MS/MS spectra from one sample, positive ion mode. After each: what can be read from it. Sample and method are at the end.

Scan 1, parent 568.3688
73.029 8 C3H5O2+
81.070 6 C6H9+
87.044 9 C4H7O2+
89.060 36 C4H9O2+
93.070 7 C7H9+
95.085 5 C7H11+
107.085 5 C8H11+
132.081 33
133.085 30
135.117 8 C10H15+
177.112 5 C8H17O4+
178.086 16 C10H12NO2+
179.090 7
225.149 100 C13H21O3+
226.152 7
568.365 10 C27H54NO11+ precursor
Call: The ion is C27H54NO11+. (p = 0.92). Retention 4.7 min.

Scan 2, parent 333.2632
55.055 11 C4H7+
67.055 43 C5H7+
69.070 22 C5H9+
71.049 9
79.054 13 C6H7+
81.070 79 C6H9+
83.086 16 C6H11+
93.070 24 C7H9+
95.086 88 C7H11+
97.101 13 C7H13+
107.085 22 C8H11+
109.101 59 C8H13+
119.086 12 C9H11+
121.101 27 C9H13+
123.117 32 C9H15+
133.101 16
135.117 30 C10H15+
137.096 10
137.133 15 C10H17+
147.117 16 C11H15+
149.132 9 C11H17+
161.132 17 C12H17+
173.132 10 C13H17+
243.211 16 C18H27+ (H10O5 lost)
261.221 37 C18H29O+ (H8O4 lost)
279.231 100 C18H31O2+ (3 H2O lost)
280.235 10
297.242 9 C18H33O3+ (2 H2O lost)
Call: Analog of 13,14-dihydro Prostaglandin F1-alpha (CCCCCC(O)CCC1C(O)CC(O)C1CCCCCCC(=O)O); mass difference -26.0157, -C2H2. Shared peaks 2, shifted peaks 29. That gives C18H36O5 ([M+H]+). Probably C2H2 fewer; the site is not known. The link is tentative. Retention 4.4 min.

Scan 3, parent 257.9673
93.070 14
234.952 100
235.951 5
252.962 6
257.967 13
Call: Unknown. Retention 4.7 min.

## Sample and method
Organism: Homo sapiens
Acquired on: Q Exactive
Study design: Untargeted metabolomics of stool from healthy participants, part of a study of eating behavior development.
Extract: ethanol-water (9:1)
Material: stool
Method: C18 RP-UHPLC, Q Exactive, positive mode
Clinical group: healthy
Title: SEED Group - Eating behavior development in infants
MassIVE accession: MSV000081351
